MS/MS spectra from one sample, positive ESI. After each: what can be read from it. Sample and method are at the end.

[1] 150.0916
91.0544   15 C7H7+ (loss of C2H5NO); 100.0245   2; 105.0702   100 C8H9+ (loss of CH3NO); 106.0735   15; 108.0446   4; 110.0089   3; 128.0196   6; 133.0653   5 C9H9O+ (loss of NH3); 150.0918   12 C9H12NO+ precursor
Result: The ion is C9H12NO+. Likely class: Benzene and substituted derivatives. Confidence 1.00. It comes off at 2.6 min.

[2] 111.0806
55.0548   17 C4H7+ (loss of C3H4O); 69.0451   3; 69.0704   5 C5H9+ (loss of C2H2O); 82.0651   5; 83.0606   4; 83.0858   8 C6H11+ (loss of CO); 86.9927   6; 87.0042   7; 91.0544   7; 93.0701   23 C7H9+ (loss of H2O); 95.0495   4 C6H7O+ (loss of CH4); 100.0245   6; 105.0036   5; 111.0807   100 C7H11O+ precursor
Result: The ion is C7H11O+. Confidence 1.00. It comes off at 2.6 min.

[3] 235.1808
70.0655   16 C4H8N+ (loss of C10H15NO); 72.0811   6 C4H10N+ (loss of C10H13NO); 84.0810   10 C5H10N+ (loss of C9H13NO); 86.0602   6 C4H8NO+ (loss of C10H15N); 111.0917   7 C6H11N2+ (loss of C8H12O); 123.0919   6 C7H11N2+ (loss of C7H12O); 138.0918   6 C8H12NO+ (loss of C6H11N); 143.1185   14 C7H15N2O+ (loss of C7H8); 176.1075   7 C11H14NO+ (loss of C3H9N); 193.1344   13 C11H17N2O+ (loss of C3H6); 204.1392   15 C13H18NO+ (loss of CH5N); 217.1336   12; 218.1538   13 C14H20NO+ (loss of NH3); 235.1809   100 C14H23N2O+ precursor
Result: C14H23N2O+; most likely C14H22N2O as [M+H]+. No structure assigned. Confidence 0.83. It comes off at 2.6 min.

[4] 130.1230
55.0546   1; 60.0449   39 C2H6NO+ (loss of C5H10); 71.0859   8 C5H11+ (loss of C2H5NO); 88.0757   3 C4H10NO+ (loss of C3H6); 88.1121   2 C5H14N+ (loss of C2H2O); 88.9527   3; 102.0915   1; 130.1231   100 C7H16NO+ precursor
Result: C7H16NO+; most likely C7H15NO as [M+H]+. No structure assigned. Confidence 0.97. It comes off at 2.7 min.
Candidates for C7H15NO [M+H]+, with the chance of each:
N-pentylacetamide, CCCCCNC(C)=O: 0.07
N-(3-Methylbutyl)acetamide, CC(=O)NCCC(C)C: 0.04
not listed: 0.89

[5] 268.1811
70.0655   20 C4H8N+ (loss of C13H14N2); 109.0763   100 C6H9N2+ (loss of C11H13N); 110.0796   10; 172.1124   37 C12H14N+ (loss of C5H8N2); 173.1184   11; 199.1233   2; 241.1702   63 C16H21N2+ (loss of HCN); 242.1736   22; 268.1825   5 C17H22N3+ precursor
Result: The ion is C17H22N3+. Confidence 0.99. It comes off at 2.7 min.

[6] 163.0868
72.0811   40; 91.0542   26 C7H7+ (loss of C2H4N2O); 94.0653   22 C6H8N+ (loss of C3H3NO); 95.0604   30 C5H7N2+ (loss of C4H4O); 96.0808   57 C6H10N+ (loss of C3HNO); 108.0809   55 C7H10N+ (loss of C2HNO); 120.0811   100 C8H10N+ (loss of HNCO); 123.0554   29 C6H7N2O+ (loss of C3H4); 123.0806   43 C8H11O+ (loss of CN2); 124.1125   34; 134.0603   22 C8H8NO+ (loss of CH3N); 137.0715   20 C7H9N2O+ (loss of C2H2); 137.1077   61; 147.0810   26
Result: The ion is C9H11N2O+. Confidence 0.92. It comes off at 2.7 min.

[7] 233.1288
70.0655   18 C4H8N+ (loss of C9H9NO2); 84.0446   100 C4H6NO+ (loss of C9H11NO); 84.0809   11 C5H10N+ (loss of C8H7NO2); 97.0651   14 C6H9O+ (loss of C7H8N2O); 105.0701   73 C8H9+ (loss of C5H8N2O2); 120.0812   12 C8H10N+ (loss of C5H7NO2); 122.0967   95 C8H12N+ (loss of C5H5NO2); 150.0918   15 C9H12NO+ (loss of C4H5NO); 188.1074   18 C12H14NO+ (loss of CH3NO); 191.1186   10 C11H15N2O+ (loss of C2H2O); 215.1172   24; 215.1550   15; 216.1378   18; 233.1280   79 C13H17N2O2+ precursor
Result: C13H17N2O2+; most likely C13H16N2O2 as [M+H]+. No structure assigned. Likely class: Carboxylic acids and derivatives. Confidence 0.85. It comes off at 2.7 min.
Candidates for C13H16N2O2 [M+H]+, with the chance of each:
5-oxo-N-(2-phenylethyl)pyrrolidine-2-carboxamide, O=C1CCC(C(=O)NCCc2ccccc2)N1: 0.15
not listed: 0.85

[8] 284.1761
70.0656   27 C4H8N+; 72.0811   4 C4H10N+; 86.0602   20 C4H8NO+ (loss of C13H14N2); 86.0968   5 C5H12N+ (loss of C12H10N2O); 109.0763   100 C6H9N2+ (loss of C11H13NO); 116.0708   4; 125.0714   42 C6H9N2O+ (loss of C11H13N); 127.0865   3; 163.0753   4; 170.0964   6 C12H12N+ (loss of C5H10N2O); 172.1124   35 C12H14N+ (loss of C5H8N2O); 215.1190   17 C13H15N2O+ (loss of C4H7N); 257.1656   19 C16H21N2O+ (loss of HCN); 284.1767   26 C17H22N3O+ precursor
Result: Tentative composition C17H22N3O+. Another ion of the same compound would help confirm this. Confidence 0.63. It comes off at 2.8 min.

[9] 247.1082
70.0654   4 C4H8N+ (loss of C9H7NO3); 101.0598   8 C5H9O2+ (loss of C8H6N2O); 109.0650   27 C7H9O+ (loss of C6H6N2O2); 120.0811   5 C8H10N+ (loss of C5H5NO3); 123.0806   6 C8H11O+ (loss of C5H4N2O2); 131.0494   5 C9H7O+ (loss of C4H8N2O2); 147.1169   11 C11H15+ (loss of C2N2O3); 151.1123   8 C10H15O+ (loss of C3N2O2); 169.0863   26 C9H13O3+ (loss of C4H2N2); 184.0762   8 C12H10NO+ (loss of CH5NO2); 202.0867   100 C12H12NO2+ (loss of CH3NO); 203.0902   8; 211.1334   7; 230.0814   28 C13H12NO3+ (loss of NH3)
Result: The ion is C13H15N2O3+. Confidence 1.00. It comes off at 2.8 min.

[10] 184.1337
71.0495   17 C4H7O+ (loss of C6H11NO); 72.0812   36 C4H10N+ (loss of C6H8O2); 84.9599   17; 95.0859   13 C7H11+ (loss of C3H7NO2); 98.0601   14 C5H8NO+ (loss of C5H10O); 101.9501   27; 107.0856   12 C8H11+ (loss of C2H7NO2); 110.0964   10 C7H12N+ (loss of C3H6O2); 119.9607   10; 123.0808   24 C8H11O+ (loss of C2H7NO); 125.0965   20 C8H13O+ (loss of C2H5NO); 152.1074   28 C9H14NO+ (loss of CH4O); 166.1232   17 C10H16NO+ (loss of H2O); 184.1337   100 C10H18NO2+ precursor
Result: The ion is C10H18NO2+. Confidence 1.00. It comes off at 2.9 min.

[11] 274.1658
101.0600   52 C5H9O2+ (loss of C8H15NO3); 109.0651   22 C7H9O+ (loss of C6H15NO4); 111.0443   41 C6H7O2+ (loss of C7H17NO3); 111.0807   65 C7H11O+ (loss of C6H13NO4); 113.0599   81 C6H9O2+ (loss of C7H15NO3); 151.1119   18 C10H15O+ (loss of C3H9NO4); 163.0869   25; 169.1224   19 C10H17O2+ (loss of C3H7NO3); 175.1121   20 C12H15O+ (loss of CH9NO4); 193.1229   100 C12H17O2+ (loss of CH7NO3); 203.1070   17 C13H15O2+ (loss of H9NO3); 211.1336   44 C12H19O3+ (loss of CH5NO2); 221.1176   71 C13H17O3+ (loss of 2 H2O + NH3); 239.1281   76 C13H19O4+ (loss of H2O + NH3)
Result: C13H24NO5+; most likely C13H20O5 as [M+NH4]+. No structure assigned. Confidence 0.96. It comes off at 2.9 min.
Candidates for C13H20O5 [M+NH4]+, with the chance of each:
CC1CC(C)(C2OC(=O)C(C)C(O)C2C)OC1=O: 0.37
CC(=O)C1(C)CC2(O)CC(C)(C(C)=O)OC2(C)O1: 0.08
not listed: 0.55

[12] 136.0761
73.0285   2; 79.0548   2 C6H7+ (loss of C2H3NO); 80.0497   3 C5H6N+ (loss of C3H4O); 81.0702   16 C6H9+ (loss of C2HNO); 82.0653   2; 91.0543   21 C7H7+ (loss of CH3NO); 93.0573   5; 93.0701   7 C7H9+ (loss of HNCO); 94.0653   21 C6H8N+ (loss of C2H2O); 108.0810   50 C7H10N+ (loss of CO); 118.0655   6 C8H8N+ (loss of H2O); 119.0494   12 C8H7O+ (loss of NH3); 121.0890   6; 136.0762   100 C8H10NO+ precursor
Result: The ion is C8H10NO+. Confidence 1.00. It comes off at 2.9 min.

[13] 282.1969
70.0656   33 C4H8N+; 84.0810   10 C5H10N+ (loss of C13H14N2); 109.0763   21 C6H9N2+ (loss of C12H15N); 123.0920   100 C7H11N2+ (loss of C11H13N); 124.0955   12; 172.1124   25 C12H14N+ (loss of C6H10N2); 173.1167   6; 186.1282   30 C13H16N+ (loss of C5H8N2); 187.1317   7; 212.1438   8 C15H18N+ (loss of C3H6N2); 213.1477   3; 255.1859   52 C17H23N2+ (loss of HCN); 256.1892   17; 282.1964   9 C18H24N3+ precursor
Result: The ion is C18H24N3+. Confidence 0.96. It comes off at 2.9 min.

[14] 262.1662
57.0340   29 C3H5O+; 70.0656   19; 97.0650   12 C6H9O+ (loss of C6H15NO4); 99.0806   100 C6H11O+ (loss of C6H13NO4); 101.0600   15 C5H9O2+ (loss of C7H15NO3); 109.0650   18 C7H9O+ (loss of C5H15NO4); 111.0809   9 C7H11O+ (loss of C5H13NO4); 113.0601   41 C6H9O2+ (loss of C6H15NO3); 123.0807   10 C8H11O+ (loss of C4H13NO4); 123.0918   17; 127.0757   75 C7H11O2+ (loss of C5H13NO3); 167.1073   10 C10H15O2+ (loss of C2H9NO3); 169.0864   34 C9H13O3+ (loss of C3H11NO2); 181.1227   13 C11H17O2+ (loss of CH7NO3)
Result: C12H24NO5+; most likely C12H20O5 as [M+NH4]+. No structure assigned. Confidence 0.95. It comes off at 3.0 min.

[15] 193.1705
70.0655   6 C4H8N+ (loss of C8H13N); 72.0811   3 C4H10N+ (loss of C8H11N); 81.0337   3; 94.0653   2; 120.0811   5 C8H10N+ (loss of C4H11N); 134.0968   3 C9H12N+ (loss of C3H9N); 135.0812   3; 148.1125   3 C10H14N+ (loss of C2H7N); 150.1277   5 C10H16N+ (loss of C2H5N); 165.1389   4 C10H17N2+ (loss of C2H4); 176.1079   3; 176.1438   54 C12H18N+ (loss of NH3); 177.1474   3; 193.1705   100 C12H21N2+ precursor
Result: C12H21N2+; most likely C12H20N2 as [M+H]+. No structure assigned. Confidence 0.85. It comes off at 3.0 min.

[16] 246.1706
70.0655   7; 81.0701   12 C6H9+ (loss of C6H15NO4); 107.0858   11 C8H11+ (loss of C4H13NO4); 109.0651   100 C7H9O+ (loss of C5H15NO3); 123.0808   22 C8H11O+ (loss of C4H13NO3); 123.1171   18 C9H15+ (loss of C3H9NO4); 135.0810   22 C9H11O+ (loss of C3H13NO3); 147.1172   7 C11H15+ (loss of CH9NO4); 165.1277   14 C11H17O+ (loss of CH7NO3); 169.0863   89 C9H13O3+ (loss of C3H11NO); 175.1117   13 C12H15O+ (loss of H9NO3); 183.1386   9 C11H19O2+ (loss of CH5NO2); 193.1231   44 C12H17O2+ (loss of 2 H2O + NH3); 211.1335   11 C12H19O3+ (loss of H2O + NH3)
Result: The ion is C12H24NO4+. Confidence 1.00. It comes off at 3.0 min.

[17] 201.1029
72.0811   2; 81.0702   4 C6H9+ (loss of C6H4N2O); 83.0493   3 C5H7O+ (loss of C7H6N2); 86.0966   5; 87.0999   2; 95.0606   4 C5H7N2+ (loss of C7H6O); 95.0855   2; 123.0556   53 C6H7N2O+ (loss of C6H6); 123.0806   3 C8H11O+ (loss of C4H2N2); 124.0589   2; 131.0495   2; 137.0964   2; 174.0913   2; 201.1027   100 C12H13N2O+ precursor
Result: C12H13N2O+; most likely C12H12N2O as [M+H]+. No structure assigned. Confidence 0.84. It comes off at 3.1 min.

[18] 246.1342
70.0656   12; 107.0856   13 C8H11+ (loss of C3H9NO5); 109.0651   100 C7H9O+ (loss of C4H11NO4); 111.0445   8 C6H7O2+ (loss of C5H13NO3); 123.0809   21 C8H11O+ (loss of C3H9NO4); 123.1172   20 C9H15+ (loss of C2H5NO5); 131.0494   15 C9H7O+ (loss of C2H13NO4); 135.0810   25 C9H11O+ (loss of C2H9NO4); 165.1277   17; 169.0862   94 C9H13O3+ (loss of C2H7NO2); 175.1126   14; 183.1386   12; 193.1232   55; 211.1342   13
Result: C11H20NO5+; most likely C11H16O5 as [M+NH4]+. No structure assigned. Confidence 0.96. It comes off at 3.1 min.

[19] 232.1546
57.0340   8 C3H5O+ (loss of C8H17NO3); 79.0545   9 C6H7+ (loss of C5H15NO4); 94.0290   12; 95.0857   15 C7H11+ (loss of C4H11NO4); 97.0650   100 C6H9O+ (loss of C5H13NO3); 99.0442   53 C5H7O2+ (loss of C6H15NO2); 101.0600   15 C5H9O2+ (loss of C6H13NO2); 115.0757   9 C6H11O2+ (loss of C5H11NO2); 120.0817   12; 123.0807   25 C8H11O+ (loss of C3H11NO3); 126.0916   9; 137.0966   8 C9H13O+ (loss of C2H9NO3); 186.0920   27; 214.1231   8
Result: C11H22NO4+; most likely C11H18O4 as [M+NH4]+. No structure assigned. Confidence 0.93. It comes off at 3.1 min.

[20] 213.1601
72.0812   58 C4H10N+ (loss of C7H11NO2); 86.0967   6 C5H12N+ (loss of C6H9NO2); 88.1121   3; 97.0650   5 C6H9O+ (loss of C5H12N2O); 98.0605   4; 107.0856   3; 109.0649   4; 114.0917   100 C6H12NO+ (loss of C5H9NO); 115.0758   4; 115.0950   3; 137.0962   3; 142.0868   14 C7H12NO2+ (loss of C4H9N); 168.1385   7 C10H18NO+ (loss of CH3NO); 196.1336   5 C11H18NO2+ (loss of NH3)
Result: The ion is C11H21N2O2+. Confidence 0.99. It comes off at 3.1 min.

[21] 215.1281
57.0340   11 C3H5O+ (loss of C8H14O3); 67.0545   10 C5H7+ (loss of C6H12O4); 69.0702   14 C5H9+ (loss of C6H10O4); 79.0544   10 C6H7+ (loss of C5H12O4); 85.0761   34; 95.0857   25 C7H11+ (loss of C4H8O4); 97.0651   100 C6H9O+ (loss of C5H10O3); 99.0443   49 C5H7O2+ (loss of C6H12O2); 100.0756   20; 123.0809   39 C8H11O+ (loss of C3H8O3); 131.0499   16 C9H7O+ (loss of C2H12O3); 137.0963   11 C9H13O+ (loss of C2H6O3); 151.1120   10 C10H15O+ (loss of CH2O2 + H2O); 181.1231   10
Result: C11H19O4+; most likely C11H18O4 as [M+H]+. No structure assigned. Confidence 0.97. It comes off at 3.1 min.

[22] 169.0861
55.0547   13 C4H7+ (loss of C5H6O3); 69.0702   13 C5H9+ (loss of C4H4O3); 83.0857   23 C6H11+ (loss of C3H2O3); 88.9524   12; 89.0711   20; 93.0700   28 C7H9+ (loss of C2H4O3); 100.1123   47; 107.0858   26 C8H11+ (loss of CH2O3); 110.0683   13; 111.0807   100 C7H11O+ (loss of C2H2O2); 113.0597   14 C6H9O2+ (loss of C3H4O); 125.0965   64 C8H13O+ (loss of CO2); 140.1074   25; 153.0914   30
Result: The ion is C9H13O3+. Confidence 1.00. It comes off at 3.1 min.

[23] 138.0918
55.0548   22 C4H7+ (loss of C4H5NO); 69.0340   32 C4H5O+ (loss of C4H7N); 70.0656   19 C4H8N+ (loss of C4H4O); 81.0701   21 C6H9+ (loss of C2H3NO); 83.0493   18 C5H7O+ (loss of C3H5N); 84.0445   23 C4H6NO+ (loss of C4H6); 84.0810   94 C5H10N+ (loss of C3H2O); 95.0858   76 C7H11+ (loss of HNCO); 97.0648   35 C6H9O+ (loss of C2H3N); 98.0600   24 C5H8NO+ (loss of C3H4); 98.0967   100; 111.9687   28; 121.1014   29; 123.0808   44
Result: The ion is C8H12NO+. Confidence 0.98. It comes off at 3.1 min.

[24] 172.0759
71.0860   4; 91.0544   100 C7H7+ (loss of C4H3NO); 96.0446   5 C5H6NO+ (loss of C6H4); 97.0644   7; 100.1121   7; 129.0702   5 C10H9+ (loss of HNCO); 132.0813   6; 132.0974   5; 146.0968   7; 147.0920   13; 156.0807   5
Result: The ion is C11H10NO+. Confidence 0.99. It comes off at 3.1 min.

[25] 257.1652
68.0498   6 C4H6N+ (loss of C12H15NO); 70.0655   30 C4H8N+ (loss of C12H13NO); 86.0966   4; 91.0542   10 C7H7+ (loss of C9H14N2O); 113.0599   4; 119.0496   15 C8H7O+ (loss of C8H14N2); 123.0807   5 C8H11O+ (loss of C8H10N2); 132.0815   8 C9H10N+ (loss of C7H11NO); 143.1181   7 C7H15N2O+ (loss of C9H6); 160.1123   100 C11H14N+ (loss of C5H7NO); 161.1158   5; 188.1077   11 C12H14NO+ (loss of C4H7N); 240.1633   3; 257.1626   17 C16H21N2O+ precursor
Result: The ion is C16H21N2O+. Confidence 1.00. It comes off at 3.1 min.

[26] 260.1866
57.0340   38 C3H5O+; 58.0657   27; 70.0656   34; 97.0648   29 C6H9O+ (loss of C7H17NO3); 99.0806   100 C6H11O+ (loss of C7H15NO3); 101.0599   50 C5H9O2+ (loss of C8H17NO2); 109.0650   43 C7H9O+ (loss of C6H17NO3); 113.0600   46 C6H9O2+ (loss of C7H17NO2); 123.0806   30 C8H11O+ (loss of C5H15NO3); 127.0757   96 C7H11O2+ (loss of C6H15NO2); 169.0864   84; 181.1227   32 C11H17O2+ (loss of C2H9NO2); 217.1333   23; 245.1295   31
Result: The ion is C13H26NO4+. Confidence 0.97. It comes off at 3.1 min.

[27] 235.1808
58.0657   5 C3H8N+ (loss of C11H15NO); 70.0656   5 C4H8N+ (loss of C10H15NO); 88.1122   30 C5H14N+ (loss of C9H9NO); 99.0807   5 C6H11O+ (loss of C8H12N2); 120.0811   100 C8H10N+ (loss of C6H13NO); 121.0848   4; 140.1442   5 C9H18N+ (loss of C5H5NO); 176.1073   3; 190.1235   4 C12H16NO+ (loss of C2H7N); 191.1190   4; 217.1344   4; 218.1180   3; 218.1538   7 C14H20NO+ (loss of NH3); 235.1807   18 C14H23N2O+ precursor
Result: C14H23N2O+; most likely C14H22N2O as [M+H]+. No structure assigned. Likely class: Carboxylic acids and derivatives. Confidence 0.87. It comes off at 3.1 min.

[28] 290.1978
70.0655   23; 95.0856   57 C7H11+ (loss of C7H17NO5); 97.0649   100 C6H9O+ (loss of C8H19NO4); 99.0442   50 C5H7O2+ (loss of C9H21NO3); 101.0600   65 C5H9O2+ (loss of C9H19NO3); 109.1015   18 C8H13+ (loss of C6H15NO5); 113.0599   19 C6H9O2+ (loss of C8H19NO3); 123.0805   31 C8H11O+ (loss of C6H17NO4); 127.0756   27 C7H11O2+ (loss of C7H17NO3); 137.0966   22 C9H13O+ (loss of C5H15NO4); 149.0968   15 C10H13O+ (loss of C4H15NO4); 167.1065   23; 169.0863   68; 227.1273   15 C12H19O4+ (loss of C2H9NO)
Result: The ion is C14H28NO5+. Confidence 0.95. It comes off at 3.2 min.

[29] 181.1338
83.0494   6 C5H7O+ (loss of C5H10N2); 83.0606   30 C4H7N2+ (loss of C6H10O); 111.9687   5; 121.1015   13 C9H13+ (loss of CH4N2O); 123.0807   77 C8H11O+ (loss of C2H6N2); 124.1125   9 C8H14N+ (loss of C2H3NO); 135.0813   4 C9H11O+ (loss of CH6N2); 136.1124   9 C9H14N+ (loss of CH3NO); 138.1283   6 C9H16N+ (loss of HNCO); 139.0758   4; 139.0872   8 C7H11N2O+ (loss of C3H6); 150.0922   9 C9H12NO+ (loss of CH5N); 164.1074   7 C10H14NO+ (loss of NH3); 181.1342   100 C10H17N2O+ precursor
Result: The ion is C10H17N2O+. Confidence 0.98. It comes off at 3.2 min.

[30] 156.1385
55.0548   4 C4H7+ (loss of C5H11NO); 57.0704   20 C4H9+ (loss of C5H9NO); 69.0702   3; 72.0811   100 C4H10N+ (loss of C5H8O); 73.0845   3; 95.0857   6 C7H11+ (loss of C2H7NO); 97.0650   5 C6H9O+ (loss of C3H9N); 99.0441   5; 109.1015   3; 156.1386   23 C9H18NO+ precursor
Result: C9H18NO+; most likely C9H17NO as [M+H]+. No structure assigned. Confidence 0.85. It comes off at 3.2 min.

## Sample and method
Source: Homo sapiens
Instrument: Q Exactive
Treatment: hydrogen peroxide bleaching
Method: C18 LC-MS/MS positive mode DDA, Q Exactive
Material: tooth crown (enamel and dentin)
Title: phase 3 300 human teeth samples
